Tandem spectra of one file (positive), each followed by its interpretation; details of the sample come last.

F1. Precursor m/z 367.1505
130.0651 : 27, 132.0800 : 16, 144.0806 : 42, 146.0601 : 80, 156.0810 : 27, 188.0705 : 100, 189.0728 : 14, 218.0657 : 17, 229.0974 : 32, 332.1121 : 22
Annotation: [M+H]+ of C17H22N2O7. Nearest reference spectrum 1-beta-D-Glucopyranosyl-L-tryptophan, NC(Cc1cn(C2OC(CO)C(O)C(O)C2O)c2ccccc12)C(=O)O; the fit is partial, so an isomer is as likely. Compound class: Nucleosides, nucleotides, and analogues > Nucleoside and nucleotide analogues. Elutes at 0.9 min.
Peak assignments: 332.1121 = C17H18NO6+ (loss of H2O + NH3) | 229.0974 = C13H13N2O2+ | 218.0657 = C8H12NO6+ | 188.0705 = C11H10NO2+ | 156.0810 = C11H10N+ | 146.0601 = C9H8NO+ | 144.0806 = C10H10N+ | 132.0800 = C9H10N+ | 130.0651 = C9H8N+

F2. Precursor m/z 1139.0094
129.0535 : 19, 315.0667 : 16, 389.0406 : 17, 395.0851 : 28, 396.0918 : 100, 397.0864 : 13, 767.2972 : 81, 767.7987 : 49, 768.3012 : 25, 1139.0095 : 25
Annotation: No confident match or formula. Elutes at 5.6 min.

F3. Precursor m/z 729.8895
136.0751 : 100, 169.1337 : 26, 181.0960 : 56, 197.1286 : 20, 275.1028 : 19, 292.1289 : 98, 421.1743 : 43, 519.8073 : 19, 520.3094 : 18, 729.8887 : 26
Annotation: No confident match or formula. Elutes at 4.2 min.

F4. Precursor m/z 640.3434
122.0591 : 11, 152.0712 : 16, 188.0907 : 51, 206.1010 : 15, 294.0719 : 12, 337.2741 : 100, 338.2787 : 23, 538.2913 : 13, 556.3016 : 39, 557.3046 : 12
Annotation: Ion C29H55NO12P+, likely [M+H]+ of C29H54NO12P; structure open. Class: Glycerophospholipids. Confidence 0.98. Elutes at 6.6 min.
Ranked candidates for C29H54NO12P [M+H]+: CCCCCC=CCC=CCCCCCCCC(=O)OCC(O)COP(=O)(O)OCCNCC1(O)OCC(O)C(O)C1O (44%) | CCCCCC=CCC=CCCCCCCCC(=O)OC(CO)COP(=O)(O)OCCNCC1(O)OCC(O)C(O)C1O (27%) | Hexosyl LPE 18:2, CCCCCC=CCC=CCCCCCCCC(=O)OC(CO)COP(=O)(O)OCCNC1OC(CO)C(O)C(O)C1O (6%) | none of these (23%)
Peak assignments: 556.3016 = C28H47NO8P+ (loss of CH8O4) | 538.2913 = C28H45NO7P+ | 337.2741 = C21H37O3+ | 188.0907 = C8H14NO4+ | 152.0712 = C8H10NO2+ | 122.0591 = C7H8NO+

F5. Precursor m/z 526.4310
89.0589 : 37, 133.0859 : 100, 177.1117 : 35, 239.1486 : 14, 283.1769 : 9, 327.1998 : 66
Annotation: Ion C27H60NO8+, likely [M+NH4]+ of C27H56O8; structure open. Class: Organooxygen compounds. Confidence 0.98. Elutes at 8.1 min.
Ranked candidates for C27H56O8 [M+NH4]+: CCCCCCCCCCCCCOCCOCCOCCOCCOCCOCCOCCO (19%) | CCCCCCCCCCCC(C)OCCOCCOCCOCCOCCOCCOCCO (in silico) (10%) | none of these (71%)
Peak assignments: 327.1998 = C14H31O8+ | 239.1486 = C10H23O6+

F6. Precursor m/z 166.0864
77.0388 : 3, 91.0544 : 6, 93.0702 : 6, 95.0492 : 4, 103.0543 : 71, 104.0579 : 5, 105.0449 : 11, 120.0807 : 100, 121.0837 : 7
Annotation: Putatively Phenylalanine (C9H11NO2, [M+H]+): NC(Cc1ccccc1)C(=O)O. Compound class: Organic acids and derivatives > Carboxylic acids and derivatives. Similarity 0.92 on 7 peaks. Elutes at 0.5 min.
Peak assignments: 120.0807 = C8H10N+ phenylalanine immonium | 103.0543 = C8H7+ (loss of CH5NO2) | 95.0492 = C6H7O+ (loss of C3H5NO) | 93.0702 = C7H9+ (loss of C2H3NO2) | 91.0544 = C7H7+ benzyl/tropylium

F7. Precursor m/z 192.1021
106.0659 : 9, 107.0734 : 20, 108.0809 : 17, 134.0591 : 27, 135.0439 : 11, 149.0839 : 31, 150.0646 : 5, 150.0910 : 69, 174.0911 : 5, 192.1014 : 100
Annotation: Ion formula C11H14NO2+; adduct and structure open. Class: Pyridines and derivatives. Confidence 1.00. Elutes at 2.7 min.
Peak assignments: 192.1014 = C11H14NO2+ (precursor) | 174.0911 = C11H12NO+ (loss of H2O) | 150.0910 = C9H12NO+ (loss of C2H2O) | 149.0839 = C9H11NO+• | 135.0439 = C8H7O2+ (loss of C3H7N) | 134.0591 = C8H8NO+ (loss of C3H6O) | 108.0809 = C7H10N+ (loss of C4H4O2) | 107.0734 = C7H9N+• | 106.0659 = C7H8N+ (loss of C4H6O2)

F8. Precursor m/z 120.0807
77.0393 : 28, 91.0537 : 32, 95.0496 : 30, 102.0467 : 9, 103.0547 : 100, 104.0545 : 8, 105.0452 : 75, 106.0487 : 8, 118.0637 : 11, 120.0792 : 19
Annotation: Ion formula C8H10N+; adduct and structure open. Possibly formed in the source. Confidence 1.00. Elutes at 0.5 min.
Peak assignments: 103.0547 = C8H7+ (loss of NH3) | 91.0537 = C7H7+ (loss of CH3N) | 77.0393 = C6H5+ (loss of C2H5N)

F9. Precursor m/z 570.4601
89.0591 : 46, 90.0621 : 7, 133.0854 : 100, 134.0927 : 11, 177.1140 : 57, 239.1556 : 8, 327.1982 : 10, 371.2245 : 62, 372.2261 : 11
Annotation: Ion formula C29H64NO9+; adduct and structure open. Class: Organooxygen compounds. Confidence 0.97. Elutes at 8.1 min.
Peak assignments: 177.1140 = C11H15NO+• | 133.0854 = C6H13O3+ | 89.0591 = C4H9O2+

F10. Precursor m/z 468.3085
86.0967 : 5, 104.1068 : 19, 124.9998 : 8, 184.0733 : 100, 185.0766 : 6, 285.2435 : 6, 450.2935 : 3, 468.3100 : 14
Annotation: lysophosphatidylcholine; LPC 14:0; C22H46NO7P; [M+H]+. Elutes at 6.4 min.
Peak assignments: 468.3100 = C22H47NO7P+ (precursor) | 184.0733 = C5H15NO4P+ | 124.9998 = C2H6O4P+ | 104.1068 = C5H14NO+ | 86.0967 = C5H12N+

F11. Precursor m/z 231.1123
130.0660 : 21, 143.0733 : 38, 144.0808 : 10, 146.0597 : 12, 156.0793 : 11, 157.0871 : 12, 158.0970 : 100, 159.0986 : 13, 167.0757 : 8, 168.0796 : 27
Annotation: Putatively Tetrahydroharman-3-carboxylic acid (C13H14N2O2, [M+H]+): CC1NC(C(=O)O)Cc2c1[nH]c1ccccc21. Belongs to Alkaloids and derivatives / Harmala alkaloids. Elutes at 2.7 min.
Peak assignments: 158.0970 = C11H12N+ (loss of C2H3NO2) | 146.0597 = C9H8NO+ (loss of C4H7NO) | 144.0808 = C10H10N+ (loss of C3H5NO2) | 143.0733 = C10H9N+• | 130.0660 = C9H8N+ indolylmethyl (quinolinium)

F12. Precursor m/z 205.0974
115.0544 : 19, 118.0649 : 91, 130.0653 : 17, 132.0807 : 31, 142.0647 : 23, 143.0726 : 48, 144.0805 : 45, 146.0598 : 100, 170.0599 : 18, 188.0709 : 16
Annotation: Neutral formula C11H12N2O2 ([M+H]+); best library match Tryptophan, SMILES NC(Cc1c[nH]c2ccccc12)C(=O)O. Belongs to Organoheterocyclic compounds / Indoles and derivatives. Elutes at 0.9 min.
Peak assignments: 188.0709 = C11H10NO2+ (loss of NH3) | 170.0599 = C11H8NO+ (loss of H2O + NH3) | 146.0598 = C9H8NO+ (loss of C2H5NO) | 144.0805 = C10H10N+ (loss of CH3NO2) | 143.0726 = C10H9N+• | 142.0647 = C10H8N+ (loss of CH5NO2) | 132.0807 = C9H10N+ (loss of C2H3NO2) | 130.0653 = C9H8N+ indolylmethyl (quinolinium) | 118.0649 = C8H8N+ (loss of C3H5NO2) | 115.0544 = C9H7+ (loss of C2H6N2O2)

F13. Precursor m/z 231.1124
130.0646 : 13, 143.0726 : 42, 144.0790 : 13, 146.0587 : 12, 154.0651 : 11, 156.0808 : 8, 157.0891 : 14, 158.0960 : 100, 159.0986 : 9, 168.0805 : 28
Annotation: Neutral formula C13H14N2O2 ([M+H]+); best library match Tetrahydroharman-3-carboxylic acid, SMILES CC1NC(C(=O)O)Cc2c1[nH]c1ccccc21. Class: Alkaloids and derivatives > Harmala alkaloids. Elutes at 1.9 min.
Peak assignments: 168.0805 = C12H10N+ (loss of CH5NO2) | 158.0960 = C11H12N+ (loss of C2H3NO2) | 157.0891 = C11H11N+• | 156.0808 = C11H10N+ (loss of C2H5NO2) | 154.0651 = C11H8N+ (loss of C2H7NO2) | 143.0726 = C10H9N+• | 130.0646 = C9H8N+ indolylmethyl (quinolinium)

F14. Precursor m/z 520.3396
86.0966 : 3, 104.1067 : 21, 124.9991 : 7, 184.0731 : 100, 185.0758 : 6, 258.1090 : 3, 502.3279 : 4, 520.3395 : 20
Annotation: [M+H]+ of LPC 18:2, C26H50NO7P (rule-based lipid annotation). Elutes at 6.8 min.
Peak assignments: 520.3395 = C26H51NO7P+ (precursor) | 502.3279 = C26H49NO6P+ (loss of H2O) | 184.0731 = C5H15NO4P+ | 124.9991 = C2H6O4P+ | 104.1067 = C5H14NO+

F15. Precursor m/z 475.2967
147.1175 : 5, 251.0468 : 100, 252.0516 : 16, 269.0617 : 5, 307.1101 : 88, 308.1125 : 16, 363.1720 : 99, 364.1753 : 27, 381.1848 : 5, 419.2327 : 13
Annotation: Ion C28H44O4P+, likely [M+H]+ of C28H43O4P; structure open. Class: Organic phosphoric acids and derivatives. Confidence 0.90. Elutes at 8.3 min.
Ranked candidates for C28H43O4P [M+H]+: bis(2,4-ditert-butylphenyl) hydrogen phosphate, CC(C)(C)c1ccc(OP(=O)(O)Oc2ccc(C(C)(C)C)cc2C(C)(C)C)c(C(C)(C)C)c1 (30%) | bis(2,6-ditert-butylphenyl) hydrogen phosphate, CC(C)(C)c1cccc(C(C)(C)C)c1OP(=O)(O)Oc1c(C(C)(C)C)cccc1C(C)(C)C (7%) | CC(C)(C)CC(C)(C)c1ccc(OP(=O)(O)Oc2ccc(C(C)(C)CC(C)(C)C)cc2)cc1 (4%) | bis(3,5-ditert-butylphenyl) hydrogen phosphate, CC(C)(C)c1cc(OP(=O)(O)Oc2cc(C(C)(C)C)cc(C(C)(C)C)c2)cc(C(C)(C)C)c1 (3%) | none of these (56%)
Peak assignments: 419.2327 = C24H36O4P+ (loss of C4H8) | 363.1720 = C20H28O4P+ | 307.1101 = C16H20O4P+ | 251.0468 = C12H12O4P+ | 147.1175 = C11H15+

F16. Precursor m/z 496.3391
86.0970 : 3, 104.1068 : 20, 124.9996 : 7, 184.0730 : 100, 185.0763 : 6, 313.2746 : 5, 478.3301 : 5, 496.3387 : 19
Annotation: Lipid: LPC 16:0 (C24H50NO7P, [M+H]+). Elutes at 7.0 min.
Peak assignments: 496.3387 = C24H51NO7P+ (precursor) | 478.3301 = C24H49NO6P+ (loss of H2O) | 313.2746 = C19H37O3+ | 184.0730 = C5H15NO4P+ | 124.9996 = C2H6O4P+ | 104.1068 = C5H14NO+

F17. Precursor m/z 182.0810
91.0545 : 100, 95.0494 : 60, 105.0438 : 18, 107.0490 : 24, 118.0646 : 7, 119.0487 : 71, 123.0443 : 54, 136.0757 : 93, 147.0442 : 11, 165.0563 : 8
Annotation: [M+H]+ of Tyrosine (C9H11NO3); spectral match. c1cc(O)ccc1CC(N)C(=O)O. (Organic acids and derivatives / Carboxylic acids and derivatives). Elutes at 0.4 min.
Peak assignments: 147.0442 = C9H7O2+ (loss of H2O + NH3) | 136.0757 = C8H10NO+ tyrosine immonium | 123.0443 = C7H7O2+ (loss of C2H5NO) | 119.0487 = C8H7O+ (loss of CH5NO2) | 118.0646 = C8H8N+ (loss of CH2O2 + H2O) | 107.0490 = C7H7O+ hydroxybenzyl | 95.0494 = C6H7O+ (loss of C3H5NO2) | 91.0545 = C7H7+ benzyl/tropylium

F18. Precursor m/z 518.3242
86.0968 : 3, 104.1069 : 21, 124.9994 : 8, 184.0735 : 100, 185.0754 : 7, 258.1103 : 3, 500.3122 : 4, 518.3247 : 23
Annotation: Fragments are those of a lysophosphatidylcholine. Mass fits LPC 18:3, C26H48NO7P, as [M+H]+. Elutes at 6.5 min.
Peak assignments: 518.3247 = C26H49NO7P+ (precursor) | 500.3122 = C26H47NO6P+ (loss of H2O) | 184.0735 = C5H15NO4P+ | 124.9994 = C2H6O4P+ | 104.1069 = C5H14NO+

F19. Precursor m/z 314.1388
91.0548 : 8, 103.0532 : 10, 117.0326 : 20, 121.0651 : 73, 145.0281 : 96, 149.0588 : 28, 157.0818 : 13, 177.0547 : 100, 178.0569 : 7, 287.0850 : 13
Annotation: Level 2: feruloyltyramine | C18H19NO4 | [M+H]+ | COc1cc(C=CC(=O)NCCc2ccc(O)cc2)ccc1O. Class: Benzenoids / Phenols. Elutes at 4.4 min.
Peak assignments: 177.0547 = C10H9O3+ feruloyl acylium | 149.0588 = C9H9O2+ | 145.0281 = C9H5O2+ | 121.0651 = C8H9O+ | 117.0326 = C8H5O+ | 103.0532 = C8H7+ | 91.0548 = C7H7+ benzyl/tropylium

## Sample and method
Source given for the study: food metagenome
Mass spectrometer: maXis
Study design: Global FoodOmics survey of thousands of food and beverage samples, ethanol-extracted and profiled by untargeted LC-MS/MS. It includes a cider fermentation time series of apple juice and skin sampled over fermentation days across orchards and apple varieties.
Material: food
Method: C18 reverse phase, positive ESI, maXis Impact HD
Extract: ethanol-water
Data set: GFOP - Food - Plate1-26;28
Keywords: Food, Global FoodOmics, GFOP, Beverage
MassIVE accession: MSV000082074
